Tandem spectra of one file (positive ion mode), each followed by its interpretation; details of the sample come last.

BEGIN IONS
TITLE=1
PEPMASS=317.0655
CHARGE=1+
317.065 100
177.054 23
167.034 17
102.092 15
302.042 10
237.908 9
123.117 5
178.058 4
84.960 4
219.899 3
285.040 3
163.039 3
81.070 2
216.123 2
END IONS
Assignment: Composition C16H13O7+; not identified further. RT = 1753 s.
Annotated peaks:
  317.065 = precursor
  302.042 = C15H10O7+•
  285.040 = C15H9O6+ (CH4O lost)
  177.054 = C10H9O3+ (C6H4O4 lost)
  167.034 = C8H7O4+ (C8H6O3 lost)
  163.039 = C9H7O3+ (C7H6O4 lost)

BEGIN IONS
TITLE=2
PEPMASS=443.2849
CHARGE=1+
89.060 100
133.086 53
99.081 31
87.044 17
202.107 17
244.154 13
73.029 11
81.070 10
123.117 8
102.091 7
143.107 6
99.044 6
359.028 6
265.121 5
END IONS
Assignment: Likely formula C20H42O10 ([M+H]+, ion C20H43O10+). Class: Organooxygen compounds. RT = 1754 s.
Candidates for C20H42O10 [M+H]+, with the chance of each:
  CCC(CO)(COCCOCCOCCO)COCCOCCOCCOCCO (in silico) 0.08
  CCC(COCCOCCO)(COCCOCCO)COCCOCCOCCO 0.07
  CCC(O)COCCOCCOCCOCCOCCOCCOCCOCCO 0.04
  OCCOCCOCCOCCOCCCCC(O)COCCOCCOCCO (in silico) 0.03
  something else 0.78
Annotated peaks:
  143.107 = C8H15O2+
  133.086 = C6H13O3+
  123.117 = C9H15+
  99.081 = C6H11O+
  99.044 = C5H7O2+
  89.060 = C4H9O2+
  87.044 = C4H7O2+
  81.070 = C6H9+
  73.029 = C3H5O2+

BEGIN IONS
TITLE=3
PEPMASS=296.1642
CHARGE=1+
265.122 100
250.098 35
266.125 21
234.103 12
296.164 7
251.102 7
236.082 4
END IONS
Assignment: Composition C19H22NO2+; not identified further. Class: Aporphines. RT = 1756 s.
Annotated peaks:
  296.164 = precursor
  265.122 = C18H17O2+ (CH5N lost)
  250.098 = C17H14O2+•
  234.103 = C17H14O+•

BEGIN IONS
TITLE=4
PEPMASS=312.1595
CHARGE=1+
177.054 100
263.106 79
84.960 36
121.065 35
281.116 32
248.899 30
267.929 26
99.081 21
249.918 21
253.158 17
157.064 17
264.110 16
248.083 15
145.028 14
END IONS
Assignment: Composition C19H22NO3+; not identified further. RT = 1770 s.
Annotated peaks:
  263.106 = C18H15O2+ (CH7NO lost)
  248.083 = C17H12O2+•
  177.054 = C10H9O3+ (C9H13N lost)
  157.064 = C11H9O+ (C8H13NO2 lost)
  145.028 = C9H5O2+ (C10H17NO lost)
  121.065 = C8H9O+ (C11H13NO2 lost)
  99.081 = C6H11O+

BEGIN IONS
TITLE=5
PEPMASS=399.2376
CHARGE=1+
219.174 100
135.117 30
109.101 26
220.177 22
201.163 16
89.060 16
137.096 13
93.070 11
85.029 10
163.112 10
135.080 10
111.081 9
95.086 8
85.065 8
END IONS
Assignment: Level 3: related to the [M+H]+ ion of a known compound, CC1=C(CCC(C)OC2OC(CO)C(O)C(O)C2O)C(C)(C)CC(=O)C1, with +C2H2 (+26.0157 Da). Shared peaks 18, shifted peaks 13. Likely C21H34O7, observed as [M+H]+. The link is tentative. RT = 1772 s.
Annotated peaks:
  219.174 = C15H23O+ (C6H12O6 lost)
  201.163 = C15H21+ (C6H14O7 lost)
  163.112 = C11H15O+
  137.096 = C9H13O+
  135.117 = C10H15+
  135.080 = C9H11O+
  111.081 = C7H11O+
  109.101 = C8H13+
  95.086 = C7H11+
  93.070 = C7H9+
  85.065 = C5H9O+
  85.029 = C4H5O2+

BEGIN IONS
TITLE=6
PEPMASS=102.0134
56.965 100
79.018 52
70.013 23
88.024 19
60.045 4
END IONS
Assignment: Unknown. RT = 1773 s

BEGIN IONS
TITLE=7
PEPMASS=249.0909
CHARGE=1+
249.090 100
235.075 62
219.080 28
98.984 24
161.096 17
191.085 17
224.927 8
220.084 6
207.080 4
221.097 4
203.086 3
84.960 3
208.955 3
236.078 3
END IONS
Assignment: Composition C17H13O2+; not identified further. RT = 1778 s.
Annotated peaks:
  249.090 = precursor
  235.075 = C16H11O2+ (CH2 lost)
  221.097 = C16H13O+ (CO lost)
  219.080 = C16H11O+ (CH2O lost)
  207.080 = C15H11O+ (C2H2O lost)
  203.086 = C16H11+ (CH2O2 lost)
  191.085 = C15H11+ (C2H2O2 lost)

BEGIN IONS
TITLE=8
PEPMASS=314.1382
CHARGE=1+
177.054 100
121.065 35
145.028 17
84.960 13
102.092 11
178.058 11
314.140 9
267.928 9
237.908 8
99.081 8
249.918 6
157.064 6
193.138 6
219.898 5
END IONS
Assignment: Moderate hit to feruloyltyramine, COc1cc(C=CC(O)=NCCc2ccc(O)cc2)ccc1O; C18H19NO4 as [M+H]+. The formula is firmer than the structure. (Phenols). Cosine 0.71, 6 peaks. RT = 1781 s.
Annotated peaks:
  314.140 = precursor
  177.054 = C10H9O3+ (C8H11NO lost)
  145.028 = C9H5O2+ (C9H15NO2 lost)
  121.065 = C8H9O+ (C10H11NO3 lost)

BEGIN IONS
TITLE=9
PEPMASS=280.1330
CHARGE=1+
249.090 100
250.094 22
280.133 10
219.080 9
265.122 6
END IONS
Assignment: Composition C18H18NO2+; not identified further. Class: Aporphines. RT = 1792 s.
Annotated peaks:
  280.133 = precursor
  249.090 = C17H13O2+ (CH5N lost)
  219.080 = C16H11O+ (C2H7NO lost)

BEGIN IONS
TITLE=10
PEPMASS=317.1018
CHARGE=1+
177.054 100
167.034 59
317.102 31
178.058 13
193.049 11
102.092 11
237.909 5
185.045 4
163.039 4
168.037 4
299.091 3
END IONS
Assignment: Likely formula C17H16O6 ([M+H]+, ion C17H17O6+). RT = 1792 s.
Candidates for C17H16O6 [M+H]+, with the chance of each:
  COc1cc(O)c(C(=O)C=Cc2ccc(O)c(OC)c2)c(O)c1 0.05
  Eriodictyol 7,3'-dimethyl ether, COc1cc(O)c2c(c1)OC(c1ccc(O)c(OC)c1)CC2=O 0.05
  something else 0.90
Annotated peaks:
  317.102 = precursor
  193.049 = C10H9O4+ (C7H8O2 lost)
  185.045 = C8H9O5+ (C9H8O lost)
  177.054 = C10H9O3+ (C7H8O3 lost)
  167.034 = C8H7O4+ (C9H10O2 lost)

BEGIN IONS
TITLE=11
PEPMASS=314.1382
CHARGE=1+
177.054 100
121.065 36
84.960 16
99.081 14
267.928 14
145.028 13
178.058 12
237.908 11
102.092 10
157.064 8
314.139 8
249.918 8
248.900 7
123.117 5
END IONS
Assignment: feruloyltyramine, COc1cc(C=CC(=O)NCCc2ccc(O)cc2)ccc1O or a close isomer (C18H19NO4, [M+H]+). RT = 1803 s.
Candidates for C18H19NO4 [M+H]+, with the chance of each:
  feruloyltyramine, COc1cc(C=CC(=O)NCCc2ccc(O)cc2)ccc1O 0.25
  something else 0.75
Annotated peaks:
  314.139 = precursor
  177.054 = C10H9O3+ (C8H11NO lost)
  157.064 = C11H9O+ (C7H11NO3 lost)
  145.028 = C9H5O2+ (C9H15NO2 lost)
  123.117 = C9H15+ (C9H5NO4 lost)
  121.065 = C8H9O+ (C10H11NO3 lost)
  102.092 = C5H12NO+
  99.081 = C6H11O+

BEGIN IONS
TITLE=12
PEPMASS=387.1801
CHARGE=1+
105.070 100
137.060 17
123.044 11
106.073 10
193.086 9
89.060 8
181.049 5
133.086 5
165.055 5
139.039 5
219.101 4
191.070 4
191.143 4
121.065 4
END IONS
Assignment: Likely formula C22H26O6 ([M+H]+, ion C22H27O6+). RT = 1805 s.
Candidates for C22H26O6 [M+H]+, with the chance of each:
  Cc1ccc(C2OC3COC(c4ccc(C)cc4)OC3C(C(O)CO)O2)cc1 0.42
  Cc1ccc(C2OCC(C(O)C(O)C3COC(c4ccc(C)cc4)O3)O2)cc1 0.08
  Cc1ccc(COC2OC3COC(c4ccc(C)cc4)OC3C(O)C2O)cc1 0.08
  Cc1ccc(CC(O)C(O)C(=O)C(=O)C(O)C(O)Cc2ccc(C)cc2)cc1 0.04
  Tofogliflozin, CCc1ccc(Cc2ccc3c(c2)C2(OC3)OC(CO)C(O)C(O)C2O)cc1 0.04
  something else 0.34
Annotated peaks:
  219.101 = C13H15O3+ (C9H12O3 lost)
  193.086 = C11H13O3+ (C11H14O3 lost)
  181.049 = C9H9O4+
  165.055 = C9H9O3+
  139.039 = C7H7O3+
  137.060 = C8H9O2+
  123.044 = C7H7O2+
  105.070 = C8H9+

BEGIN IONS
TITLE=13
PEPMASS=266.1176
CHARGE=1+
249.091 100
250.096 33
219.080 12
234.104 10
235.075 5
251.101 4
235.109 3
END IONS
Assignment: Composition C17H16NO2+; not identified further. Class: Aporphines. RT = 1809 s.
Annotated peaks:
  249.091 = C17H13O2+ (NH3 lost)
  235.075 = C16H11O2+ (CH5N lost)
  219.080 = C16H11O+ (CH5NO lost)

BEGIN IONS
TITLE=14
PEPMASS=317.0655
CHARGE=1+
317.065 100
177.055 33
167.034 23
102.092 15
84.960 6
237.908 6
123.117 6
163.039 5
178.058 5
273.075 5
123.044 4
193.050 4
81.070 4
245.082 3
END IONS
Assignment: Composition C16H13O7+; not identified further. RT = 1809 s.
Annotated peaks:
  317.065 = precursor
  245.082 = C14H13O4+ (C2O3 lost)
  193.050 = C10H9O4+ (C6H4O3 lost)
  177.055 = C10H9O3+ (C6H4O4 lost)
  167.034 = C8H7O4+ (C8H6O3 lost)
  163.039 = C9H7O3+ (C7H6O4 lost)
  123.044 = C7H7O2+ (C9H6O5 lost)

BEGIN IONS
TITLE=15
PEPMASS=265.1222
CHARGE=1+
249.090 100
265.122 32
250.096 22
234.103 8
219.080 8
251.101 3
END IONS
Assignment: Composition C18H17O2+; not identified further. Possibly formed in the source. RT = 1810 s.
Annotated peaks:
  265.122 = precursor
  249.090 = C17H13O2+ (CH4 lost)
  219.080 = C16H11O+ (C2H6O lost)

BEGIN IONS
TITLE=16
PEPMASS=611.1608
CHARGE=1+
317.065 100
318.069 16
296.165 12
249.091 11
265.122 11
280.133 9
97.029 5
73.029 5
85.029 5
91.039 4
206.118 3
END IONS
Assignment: Composition C27H31O16+; not identified further. Class: Flavonoids. RT = 1811 s.
Annotated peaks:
  317.065 = C16H13O7+
  265.122 = C18H17O2+
  249.091 = C17H13O2+
  97.029 = C5H5O2+
  85.029 = C4H5O2+
  73.029 = C3H5O2+

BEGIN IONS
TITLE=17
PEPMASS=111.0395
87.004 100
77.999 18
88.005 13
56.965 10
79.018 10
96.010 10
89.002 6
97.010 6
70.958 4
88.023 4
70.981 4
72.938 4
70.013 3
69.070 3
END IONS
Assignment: Unassigned. RT = 1811 s

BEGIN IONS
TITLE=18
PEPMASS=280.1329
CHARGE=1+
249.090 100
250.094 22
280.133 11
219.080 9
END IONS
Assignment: Composition C18H18NO2+; not identified further. Class: Aporphines. RT = 1825 s.
Annotated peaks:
  280.133 = precursor
  249.090 = C17H13O2+ (CH5N lost)
  219.080 = C16H11O+ (C2H7NO lost)

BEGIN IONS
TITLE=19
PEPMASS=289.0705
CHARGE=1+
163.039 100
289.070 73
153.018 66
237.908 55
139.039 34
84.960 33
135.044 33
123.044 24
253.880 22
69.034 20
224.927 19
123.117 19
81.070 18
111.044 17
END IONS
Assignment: Composition C15H13O6+; not identified further. RT = 1827 s.
Candidates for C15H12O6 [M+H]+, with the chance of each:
  Eriodictyol, O=C1CC(c2ccc(O)c(O)c2)Oc2cc(O)cc(O)c21 0.10
  Okanin, O=C(C=Cc1ccc(O)c(O)c1)c1ccc(O)c(O)c1O 0.06
  Isookanin, O=C1CC(c2ccc(O)c(O)c2)Oc2c1ccc(O)c2O 0.05
  something else 0.79
Annotated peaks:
  289.070 = precursor
  163.039 = C9H7O3+ (C6H6O3 lost)
  153.018 = C7H5O4+ (C8H8O2 lost)
  139.039 = C7H7O3+ (C8H6O3 lost)
  135.044 = C8H7O2+ (C7H6O4 lost)
  123.044 = C7H7O2+ (C8H6O4 lost)
  111.044 = C6H7O2+ (C9H6O4 lost)
  69.034 = C4H5O+

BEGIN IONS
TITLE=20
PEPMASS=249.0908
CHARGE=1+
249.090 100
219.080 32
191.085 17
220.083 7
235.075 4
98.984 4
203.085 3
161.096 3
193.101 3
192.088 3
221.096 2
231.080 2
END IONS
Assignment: Composition C17H13O2+; not identified further. RT = 1832 s.
Annotated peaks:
  249.090 = precursor
  235.075 = C16H11O2+ (CH2 lost)
  221.096 = C16H13O+ (CO lost)
  219.080 = C16H11O+ (CH2O lost)
  203.085 = C16H11+ (CH2O2 lost)
  193.101 = C15H13+ (C2O2 lost)
  191.085 = C15H11+ (C2H2O2 lost)

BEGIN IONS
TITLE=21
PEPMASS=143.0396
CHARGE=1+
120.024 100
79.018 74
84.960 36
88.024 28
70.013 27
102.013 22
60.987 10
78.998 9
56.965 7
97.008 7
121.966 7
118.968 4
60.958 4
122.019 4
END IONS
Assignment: Unassigned. RT = 1843 s

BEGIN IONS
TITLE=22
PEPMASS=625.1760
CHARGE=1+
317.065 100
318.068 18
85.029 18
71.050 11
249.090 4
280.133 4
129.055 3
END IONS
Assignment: [M+H]+ of isorhamnetin-3-O-rutinoside (C28H32O16); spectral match. COc1cc(-c2oc3cc(O)cc(O)c3c(=O)c2OC2OC(COC3OC(C)C(O)C(O)C3O)C(O)C(O)C2O)ccc1O Regioisomers cannot be ruled out by MS2. Class: Flavonoids. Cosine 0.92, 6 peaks. RT = 1854 s.
Annotated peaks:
  129.055 = C6H9O3+
  85.029 = C4H5O2+
  71.050 = C4H7O+

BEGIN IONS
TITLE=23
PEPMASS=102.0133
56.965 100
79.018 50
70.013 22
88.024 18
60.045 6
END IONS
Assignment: No confident match or formula. RT = 1859 s

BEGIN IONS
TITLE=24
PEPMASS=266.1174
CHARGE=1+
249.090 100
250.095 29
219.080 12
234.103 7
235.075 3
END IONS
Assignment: Composition C17H16NO2+; not identified further. Class: Aporphines. RT = 1863 s.
Annotated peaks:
  249.090 = C17H13O2+ (NH3 lost)
  219.080 = C16H11O+ (CH5NO lost)

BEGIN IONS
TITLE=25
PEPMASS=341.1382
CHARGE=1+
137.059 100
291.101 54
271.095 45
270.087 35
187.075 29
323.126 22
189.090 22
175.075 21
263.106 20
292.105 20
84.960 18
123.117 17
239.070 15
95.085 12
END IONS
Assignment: Composition C20H21O5+; not identified further. RT = 1892 s.
Annotated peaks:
  263.106 = C18H15O2+ (C2H6O3 lost)
  239.070 = C15H11O3+ (C5H10O2 lost)
  189.090 = C12H13O2+ (C8H8O3 lost)
  187.075 = C12H11O2+ (C8H10O3 lost)
  175.075 = C11H11O2+ (C9H10O3 lost)
  137.059 = C8H9O2+
  123.117 = C9H15+
  95.085 = C7H11+

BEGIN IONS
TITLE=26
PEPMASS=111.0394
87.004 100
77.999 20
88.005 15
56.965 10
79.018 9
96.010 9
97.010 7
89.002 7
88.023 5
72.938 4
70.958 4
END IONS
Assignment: No annotation. RT = 1894 s

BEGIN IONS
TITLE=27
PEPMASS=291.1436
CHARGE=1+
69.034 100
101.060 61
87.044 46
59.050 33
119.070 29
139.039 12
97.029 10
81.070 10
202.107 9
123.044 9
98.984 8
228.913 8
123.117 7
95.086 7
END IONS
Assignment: Likely formula C13H22O7 ([M+H]+, ion C13H23O7+). Class: Carboxylic acids and derivatives. RT = 1913 s.
Candidates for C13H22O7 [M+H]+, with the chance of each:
  COC(=O)CC(C)OC(=O)CC(C)OC(=O)CC(C)O 0.31
  3-[3-(4-hydroxybutanoyloxy)pentanoyloxy]butanoic acid, CCC(CC(=O)OC(C)CC(=O)O)OC(=O)CCCO 0.04
  something else 0.65
Annotated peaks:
  139.039 = C7H7O3+ (C6H16O4 lost)
  123.117 = C9H15+ (C4H8O7 lost)
  123.044 = C7H7O2+ (C6H16O5 lost)
  119.070 = C5H11O3+ (C8H12O4 lost)
  101.060 = C5H9O2+ (C8H14O5 lost)
  97.029 = C5H5O2+ (C8H18O5 lost)
  95.086 = C7H11+ (C6H12O7 lost)
  87.044 = C4H7O2+
  81.070 = C6H9+
  69.034 = C4H5O+
  59.050 = C3H7O+

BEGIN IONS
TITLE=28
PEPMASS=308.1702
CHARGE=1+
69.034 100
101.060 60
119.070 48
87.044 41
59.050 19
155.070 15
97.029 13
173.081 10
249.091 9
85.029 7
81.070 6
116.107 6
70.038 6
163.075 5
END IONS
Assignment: Likely formula C13H22O7 ([M+NH4]+, ion C13H26NO7+). Class: Carboxylic acids and derivatives. RT = 1918 s.
Candidates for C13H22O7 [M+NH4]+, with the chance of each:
  COC(=O)CC(C)OC(=O)CC(C)OC(=O)CC(C)O 0.27
  something else 0.73
Annotated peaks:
  173.081 = C8H13O4+ (C5H13NO3 lost)
  163.075 = C10H11O2+ (C3H15NO5 lost)
  155.070 = C8H11O3+ (C5H15NO4 lost)
  119.070 = C5H11O3+ (C8H15NO4 lost)
  101.060 = C5H9O2+
  97.029 = C5H5O2+
  87.044 = C4H7O2+
  85.029 = C4H5O2+
  81.070 = C6H9+
  69.034 = C4H5O+
  59.050 = C3H7O+

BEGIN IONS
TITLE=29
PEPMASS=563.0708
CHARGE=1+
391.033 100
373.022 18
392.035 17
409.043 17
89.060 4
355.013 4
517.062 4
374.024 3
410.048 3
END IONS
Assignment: Not annotated. RT = 1922 s

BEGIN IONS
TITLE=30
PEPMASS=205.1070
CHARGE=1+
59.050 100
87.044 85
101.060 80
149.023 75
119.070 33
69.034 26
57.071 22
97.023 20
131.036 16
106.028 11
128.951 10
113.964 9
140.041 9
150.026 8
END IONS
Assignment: Likely formula C9H16O5 ([M+H]+, ion C9H17O5+). RT = 1925 s.
Annotated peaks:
  119.070 = C5H11O3+ (C4H6O2 lost)
  101.060 = C5H9O2+ (C4H8O3 lost)
  87.044 = C4H7O2+ (C5H10O3 lost)
  69.034 = C4H5O+ (C5H12O4 lost)
  59.050 = C3H7O+ (C6H10O4 lost)
  57.071 = C4H9+ (C5H8O5 lost)

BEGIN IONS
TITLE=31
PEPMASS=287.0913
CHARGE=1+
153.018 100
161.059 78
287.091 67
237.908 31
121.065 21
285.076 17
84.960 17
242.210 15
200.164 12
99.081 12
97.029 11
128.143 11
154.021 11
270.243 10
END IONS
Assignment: Composition C16H15O5+; not identified further. RT = 1941 s.
Candidates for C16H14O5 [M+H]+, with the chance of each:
  isosakuranetin, COc1ccc(C2CC(=O)c3c(O)cc(O)cc3O2)cc1 0.25
  COc1cccc(C2CC(=O)c3c(O)cc(O)cc3O2)c1 0.06
  Cc1ccc(C=CC(=O)c2c(O)cc(O)cc2O)cc1O 0.05
  something else 0.64
Annotated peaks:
  287.091 = precursor
  161.059 = C10H9O2+ (C6H6O3 lost)
  153.018 = C7H5O4+ (C9H10O lost)
  121.065 = C8H9O+ (C8H6O4 lost)
  97.029 = C5H5O2+ (C11H10O3 lost)

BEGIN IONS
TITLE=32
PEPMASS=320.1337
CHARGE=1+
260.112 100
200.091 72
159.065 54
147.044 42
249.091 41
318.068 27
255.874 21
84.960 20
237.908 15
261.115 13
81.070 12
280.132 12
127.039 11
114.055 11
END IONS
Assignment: Likely formula C13H21NO8 ([M+H]+, ion C13H22NO8+). RT = 1943 s.
Annotated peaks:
  260.112 = C11H18NO6+ (C2H4O2 lost)
  200.091 = C9H14NO4+ (C4H8O4 lost)
  159.065 = C7H11O4+ (C6H11NO4 lost)
  147.044 = C9H7O2+ (C4H15NO6 lost)
  127.039 = C6H7O3+ (C7H15NO5 lost)
  114.055 = C5H8NO2+
  81.070 = C6H9+

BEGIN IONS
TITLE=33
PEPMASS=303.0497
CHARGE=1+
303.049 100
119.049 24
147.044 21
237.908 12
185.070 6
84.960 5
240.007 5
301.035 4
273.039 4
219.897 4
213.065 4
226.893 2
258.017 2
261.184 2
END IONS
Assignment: Composition C15H11O7+; not identified further. RT = 1945 s.
Annotated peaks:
  303.049 = precursor
  273.039 = C14H9O6+ (CH2O lost)
  147.044 = C9H7O2+ (C6H4O5 lost)
  119.049 = C8H7O+ (C7H4O6 lost)

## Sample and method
Organism or sample type: Nelumbo nucifera
Mass spectrometer: Q Exactive
Study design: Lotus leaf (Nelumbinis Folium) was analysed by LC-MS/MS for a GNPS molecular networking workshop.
Method: Q Exactive
Material: leaf
Dataset: Workshop molecular network
